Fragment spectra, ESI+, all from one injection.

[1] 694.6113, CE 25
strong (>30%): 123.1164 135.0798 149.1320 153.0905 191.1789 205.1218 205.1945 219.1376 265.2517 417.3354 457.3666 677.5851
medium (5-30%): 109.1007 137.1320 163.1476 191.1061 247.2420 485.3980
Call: C46H80NO3+; most likely C46H76O3 as [M+NH4]+. No structure assigned. Class: Prenol lipids. Estimated probability 0.91. Eluted at 26.4 min.
Peaks: 109.1007 = C8H13+; 123.1164 = C9H15+; 135.0798 = C9H11O+; 137.1320 = C10H17+; 149.1320 = C11H17+; 153.0905 = C9H13O2+; 163.1476 = C12H19+; 191.1061 = C12H15O2+; 191.1789 = C14H23+; 205.1218 = C13H17O2+; 205.1945 = C15H25+; 219.1376 = C14H19O2+; 265.2517 = C18H33O+; 417.3354 = C27H45O3+; 457.3666 = C30H49O3+; 677.5851 = C46H77O3+ loss of NH3
Candidates for C46H76O3 [M+NH4]+, with the chance of each: CCCCCCCCCCCCCCCCCC(=O)Oc1cc2c(c(C)c1C)OC(C)(CCC=C(C)CCC=C(C)CCC=C(C)C)CC2 (in silico), p=0.11; other, p=0.89

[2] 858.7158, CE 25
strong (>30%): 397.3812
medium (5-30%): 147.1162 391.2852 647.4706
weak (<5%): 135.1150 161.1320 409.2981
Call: [M+NH4]+ of C53H92O7: Sitoindoside II, CCCCCCCCC=CCCCCCCCC(=O)OCC1OC(OC2CCC3(C)C(=CCC4C3CCC3(C)C(C(C)CCC(CC)C(C)C)CCC43)C2)C(O)C(O)C1O, or an isomer much like it. Class: Steroids and steroid derivatives. Estimated probability 0.97. Eluted at 23.7 min.
Peaks: 147.1162 = C11H15+; 161.1320 = C12H17+; 397.3812 = C29H49+; 647.4706 = C38H65NO7+•
Candidates for C53H92O7 [M+NH4]+, with the chance of each: Sitoindoside II, CCCCCCCCC=CCCCCCCCC(=O)OCC1OC(OC2CCC3(C)C(=CCC4C3CCC3(C)C(C(C)CCC(CC)C(C)C)CCC43)C2)C(O)C(O)C1O, p=0.46; other, p=0.54

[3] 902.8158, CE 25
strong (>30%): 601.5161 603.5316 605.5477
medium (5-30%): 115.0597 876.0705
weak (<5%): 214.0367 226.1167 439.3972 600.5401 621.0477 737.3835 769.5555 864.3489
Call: [M+NH4]+ of TG 54:3, C57H104O6 (rule-based lipid annotation). Eluted at 28.0 min.
Peaks: 601.5161 = C39H69O4+; 603.5316 = C39H71O4+; 605.5477 = C39H73O4+

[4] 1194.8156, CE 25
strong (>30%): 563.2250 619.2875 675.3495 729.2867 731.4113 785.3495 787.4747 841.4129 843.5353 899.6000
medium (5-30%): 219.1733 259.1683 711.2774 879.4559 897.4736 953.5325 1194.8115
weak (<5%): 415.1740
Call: [M+NH4]+ of C73H108O12: Antioxidant 1010, CC(C)(C)c1cc(CCC(=O)OCC(COC(=O)CCc2cc(C(C)(C)C)c(O)c(C(C)(C)C)c2)(COC(=O)CCc2cc(C(C)(C)C)c(O)c(C(C)(C)C)c2)COC(=O)CCc2cc(C(C)(C)C)c(O)c(C(C)(C)C)c2)cc(C(C)(C)C)c1O. Estimated probability 0.94. Eluted at 18.6 min.
Peaks: 219.1733 = C15H23O+; 259.1683 = C17H23O2+; 415.1740 = C23H27O7+; 675.3495 = C40H51O9+; 729.2867 = C41H45O12+; 731.4113 = C44H59O9+; 785.3495 = C45H53O12+; 787.4747 = C48H67O9+; 841.4129 = C49H61O12+; 843.5353 = C52H75O9+; 897.4736 = C53H69O12+; 899.6000 = C56H83O9+; 1194.8115 = precursor

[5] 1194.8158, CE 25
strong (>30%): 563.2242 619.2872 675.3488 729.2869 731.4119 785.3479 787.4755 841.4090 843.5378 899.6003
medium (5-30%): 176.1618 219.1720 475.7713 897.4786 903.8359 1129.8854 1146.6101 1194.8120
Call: [M+NH4]+ of C73H108O12: Antioxidant 1010, CC(C)(C)c1cc(CCC(=O)OCC(COC(=O)CCc2cc(C(C)(C)C)c(O)c(C(C)(C)C)c2)(COC(=O)CCc2cc(C(C)(C)C)c(O)c(C(C)(C)C)c2)COC(=O)CCc2cc(C(C)(C)C)c(O)c(C(C)(C)C)c2)cc(C(C)(C)C)c1O. Estimated probability 0.93. Eluted at 18.9 min.
Peaks: 675.3488 = C40H51O9+; 729.2869 = C41H45O12+; 731.4119 = C44H59O9+; 785.3479 = C45H53O12+; 787.4755 = C48H67O9+; 841.4090 = C49H61O12+; 843.5378 = C52H75O9+; 899.6003 = C56H83O9+; 1194.8120 = precursor

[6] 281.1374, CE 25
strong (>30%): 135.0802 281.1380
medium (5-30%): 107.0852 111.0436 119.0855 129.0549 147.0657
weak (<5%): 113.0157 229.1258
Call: Composition C15H21O5+; not identified further. Estimated probability 0.99. Eluted at 2.8 min.
Peaks: 107.0852 = C8H11+; 111.0436 = C6H7O2+; 119.0855 = C9H11+; 129.0549 = C6H9O3+; 135.0802 = C9H11O+; 281.1380 = precursor
Candidates for C15H22O6 [M+H-H2O]+, with the chance of each: Cc1ccc(C2OC(CO)C(O)C(C(O)CO)O2)cc1C, p=0.10; Cc1ccc(C2OCC(O)C(C(O)C(O)CO)O2)cc1C, p=0.05; other, p=0.85

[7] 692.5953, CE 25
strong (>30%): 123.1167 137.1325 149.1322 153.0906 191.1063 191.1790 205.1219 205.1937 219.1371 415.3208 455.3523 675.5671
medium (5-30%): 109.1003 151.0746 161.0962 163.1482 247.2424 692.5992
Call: C46H78NO3+; most likely C46H74O3 as [M+NH4]+. No structure assigned. Estimated probability 0.91. Eluted at 25.5 min.
Peaks: 109.1003 = C8H13+; 123.1167 = C9H15+; 137.1325 = C10H17+; 149.1322 = C11H17+; 151.0746 = C9H11O2+; 153.0906 = C9H13O2+; 161.0962 = C11H13O+; 163.1482 = C12H19+; 191.1063 = C12H15O2+; 191.1790 = C14H23+; 205.1219 = C13H17O2+; 205.1937 = C15H25+; 219.1371 = C14H19O2+; 675.5671 = C46H75O3+ loss of NH3; 692.5992 = precursor
Candidates for C46H74O3 [M+NH4]+, with the chance of each: CCCCCCCCC=CCCCCCCCC(=O)Oc1cc2c(c(C)c1C)OC(C)(CCC=C(C)CCC=C(C)CCC=C(C)C)CC2 (in silico), p=0.17; CCCCCCCCC=CCCCCCCCC(=O)Oc1cc(C)c2c(c1C)CCC(C)(CCC=C(C)CCC=C(C)CCC=C(C)C)O2 (in silico), p=0.04; other, p=0.79

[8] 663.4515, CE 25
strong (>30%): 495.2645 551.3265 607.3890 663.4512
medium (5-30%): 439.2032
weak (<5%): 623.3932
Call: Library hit: Tris(2,4-di-tert-butylphenyl)phosphate; C42H63O4P; [M+H]+; CC(C)(C)c1ccc(OP(=O)(Oc2ccc(C(C)(C)C)cc2C(C)(C)C)Oc2ccc(C(C)(C)C)cc2C(C)(C)C)c(C(C)(C)C)c1. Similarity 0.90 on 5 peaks. Eluted at 20.2 min.
Peaks: 495.2645 = C30H40O4P+; 551.3265 = C34H48O4P+; 607.3890 = C38H56O4P+ loss of C4H8; 663.4512 = precursor

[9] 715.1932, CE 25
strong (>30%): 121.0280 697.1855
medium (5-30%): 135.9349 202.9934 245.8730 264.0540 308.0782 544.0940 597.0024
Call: Unassigned. Eluted at 13.9 min.

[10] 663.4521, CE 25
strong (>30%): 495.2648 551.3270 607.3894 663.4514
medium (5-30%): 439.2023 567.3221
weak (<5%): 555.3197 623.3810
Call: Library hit: Tris(2,4-di-tert-butylphenyl)phosphate; C42H63O4P; [M+H]+; CC(C)(C)c1ccc(OP(=O)(Oc2ccc(C(C)(C)C)cc2C(C)(C)C)Oc2ccc(C(C)(C)C)cc2C(C)(C)C)c(C(C)(C)C)c1. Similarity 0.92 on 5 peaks. Eluted at 20.0 min.
Peaks: 439.2023 = C26H32O4P+; 495.2648 = C30H40O4P+; 551.3270 = C34H48O4P+; 607.3894 = C38H56O4P+ loss of C4H8; 663.4514 = precursor

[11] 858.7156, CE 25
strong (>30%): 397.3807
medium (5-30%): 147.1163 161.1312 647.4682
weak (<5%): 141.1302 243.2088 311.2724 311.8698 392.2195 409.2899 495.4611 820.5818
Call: [M+NH4]+ of C53H92O7: Sitoindoside II, CCCCCCCCC=CCCCCCCCC(=O)OCC1OC(OC2CCC3(C)C(=CCC4C3CCC3(C)C(C(C)CCC(CC)C(C)C)CCC43)C2)C(O)C(O)C1O, or an isomer much like it. Class: Steroids and steroid derivatives. Estimated probability 0.95. Eluted at 23.8 min.
Peaks: 147.1163 = C11H15+; 161.1312 = C12H17+; 243.2088 = C18H27+; 397.3807 = C29H49+
Candidates for C53H92O7 [M+NH4]+, with the chance of each: Sitoindoside II, CCCCCCCCC=CCCCCCCCC(=O)OCC1OC(OC2CCC3(C)C(=CCC4C3CCC3(C)C(C(C)CCC(CC)C(C)C)CCC43)C2)C(O)C(O)C1O, p=0.45; other, p=0.55

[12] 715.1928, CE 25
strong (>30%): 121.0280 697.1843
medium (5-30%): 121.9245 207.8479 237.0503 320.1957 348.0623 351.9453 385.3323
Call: Formula only (level 4): C32H34BrF3N8O3, [M+H]+. Eluted at 15.9 min.
Peaks: 320.1957 = C17H26N3O3+; 697.1843 = C32H33BrF3N8O2+ loss of H2O

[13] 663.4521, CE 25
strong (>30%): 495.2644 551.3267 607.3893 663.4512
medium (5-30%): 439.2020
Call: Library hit: Tris(2,4-di-tert-butylphenyl)phosphate; C42H63O4P; [M+H]+; CC(C)(C)c1ccc(OP(=O)(Oc2ccc(C(C)(C)C)cc2C(C)(C)C)Oc2ccc(C(C)(C)C)cc2C(C)(C)C)c(C(C)(C)C)c1. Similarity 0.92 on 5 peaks. Eluted at 20.1 min.
Peaks: 439.2020 = C26H32O4P+; 495.2644 = C30H40O4P+; 551.3267 = C34H48O4P+; 607.3893 = C38H56O4P+ loss of C4H8; 663.4512 = precursor

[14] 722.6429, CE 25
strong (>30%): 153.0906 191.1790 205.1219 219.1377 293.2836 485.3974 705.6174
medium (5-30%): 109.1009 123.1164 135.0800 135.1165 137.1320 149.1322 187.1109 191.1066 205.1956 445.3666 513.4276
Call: C48H84NO3+; most likely C48H80O3 as [M+NH4]+. No structure assigned. Estimated probability 0.95. Eluted at 27.1 min.
Peaks: 109.1009 = C8H13+; 123.1164 = C9H15+; 135.0800 = C9H11O+; 135.1165 = C10H15+; 137.1320 = C10H17+; 149.1322 = C11H17+; 153.0906 = C9H13O2+; 187.1109 = C13H15O+; 191.1066 = C12H15O2+; 191.1790 = C14H23+; 205.1219 = C13H17O2+; 219.1377 = C14H19O2+; 445.3666 = C29H49O3+; 485.3974 = C32H53O3+; 513.4276 = C34H57O3+

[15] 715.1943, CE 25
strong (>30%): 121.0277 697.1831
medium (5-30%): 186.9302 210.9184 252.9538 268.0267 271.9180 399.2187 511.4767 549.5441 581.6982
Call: Ion C32H35BrF3N8O3+; neutral C32H34BrF3N8O3, RDBE 18; structure open. Eluted at 14.1 min.
Peaks: 121.0277 = C7H5O2+; 186.9302 = C2H2BrF2N2O+; 268.0267 = C9H4F2N5O3+; 399.2187 = C19H29F2N4O3+; 697.1831 = C32H33BrF3N8O2+ loss of H2O

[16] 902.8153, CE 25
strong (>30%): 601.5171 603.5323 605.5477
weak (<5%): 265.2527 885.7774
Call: Level 3: TG 54:3 | C57H104O6 | [M+NH4]+. Eluted at 27.9 min.
Peaks: 601.5171 = C39H69O4+; 603.5323 = C39H71O4+; 605.5477 = C39H73O4+

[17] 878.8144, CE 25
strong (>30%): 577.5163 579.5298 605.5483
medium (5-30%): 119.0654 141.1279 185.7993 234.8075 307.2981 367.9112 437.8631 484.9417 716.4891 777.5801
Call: [M+NH4]+ of TG 52:1, C55H104O6 (rule-based lipid annotation). Eluted at 28.3 min.
Peaks: 307.2981 = C21H39O+; 577.5163 = C37H69O4+; 605.5483 = C39H73O4+

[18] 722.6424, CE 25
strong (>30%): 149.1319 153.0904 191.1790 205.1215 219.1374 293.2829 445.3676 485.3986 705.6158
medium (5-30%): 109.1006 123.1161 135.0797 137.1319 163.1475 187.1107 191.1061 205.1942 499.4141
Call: C48H84NO3+; most likely C48H80O3 as [M+NH4]+. No structure assigned. Estimated probability 0.95. Eluted at 27.0 min.
Peaks: 109.1006 = C8H13+; 123.1161 = C9H15+; 135.0797 = C9H11O+; 137.1319 = C10H17+; 149.1319 = C11H17+; 153.0904 = C9H13O2+; 163.1475 = C12H19+; 187.1107 = C13H15O+; 191.1061 = C12H15O2+; 191.1790 = C14H23+; 205.1215 = C13H17O2+; 205.1942 = C15H25+; 219.1374 = C14H19O2+; 293.2829 = C20H37O+; 705.6158 = C48H81O3+ loss of NH3

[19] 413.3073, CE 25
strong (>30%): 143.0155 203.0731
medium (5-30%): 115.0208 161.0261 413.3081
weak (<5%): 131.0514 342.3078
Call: Ion formula probably C24H45O3S+. May be an in-source fragment. Estimated probability 0.74. Eluted at 26.7 min.
Peaks: 115.0208 = C5H7OS+; 131.0514 = C6H11OS+; 143.0155 = C6H7O2S+; 161.0261 = C6H9O3S+; 203.0731 = C9H15O3S+; 413.3081 = precursor

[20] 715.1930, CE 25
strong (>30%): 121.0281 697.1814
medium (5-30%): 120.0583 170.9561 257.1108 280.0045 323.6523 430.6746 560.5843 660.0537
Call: C30H32FN8O10S+ fits the precursor and fragments; [M+H]+ of C30H31FN8O10S. Structure not assigned. Eluted at 13.9 min.
Peaks: 120.0583 = C3H10N3S+; 170.9561 = C2FO8+; 697.1814 = C30H30FN8O9S+ loss of H2O

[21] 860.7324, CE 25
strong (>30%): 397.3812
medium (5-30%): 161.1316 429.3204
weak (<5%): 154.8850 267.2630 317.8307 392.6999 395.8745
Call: [M+NH4]+ of C53H94O7: CCCCCCCCCCCCCCCCCC(=O)OCC1OC(OC2CCC3(C)C(=CCC4C3CCC3(C)C(C(C)CCC(CC)C(C)C)CCC43)C2)C(O)C(O)C1O, or an isomer much like it. Class: Steroids and steroid derivatives. Estimated probability 0.95. Eluted at 24.6 min.
Peaks: 161.1316 = C12H17+; 397.3812 = C29H49+
Candidates for C53H94O7 [M+NH4]+, with the chance of each: CCCCCCCCCCCCCCCCCC(=O)OCC1OC(OC2CCC3(C)C(=CCC4C3CCC3(C)C(C(C)CCC(CC)C(C)C)CCC43)C2)C(O)C(O)C1O, p=0.17; CCCCCCCCCCCCCCCCCC(=O)OC1C(CO)OC(OC2CCC3(C)C(=CCC4C3CCC3(C)C(C(C)CCC(CC)C(C)C)CCC43)C2)C(O)C1O (in silico), p=0.03; other, p=0.80

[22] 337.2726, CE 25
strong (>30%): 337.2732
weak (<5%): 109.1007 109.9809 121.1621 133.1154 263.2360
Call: Composition C21H37O3+; not identified further. Estimated probability 0.92. Eluted at 20.7 min.
Peaks: 109.1007 = C8H13+; 263.2360 = C18H31O+ loss of C3H6O2; 337.2732 = precursor

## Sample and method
Organism: Hevea brasiliensis
MS platform: Thermo LTQ XL
This injection: method: positive mode, reversed phase C18; strain: RRIM 600; material: latex; species: H. brasiliensis RRIM 600; sample source: Latex; chromatography: Reversed phase; CERI L-column3 C18 Metal-Free column (100 x 2mm, 2µm)
Project: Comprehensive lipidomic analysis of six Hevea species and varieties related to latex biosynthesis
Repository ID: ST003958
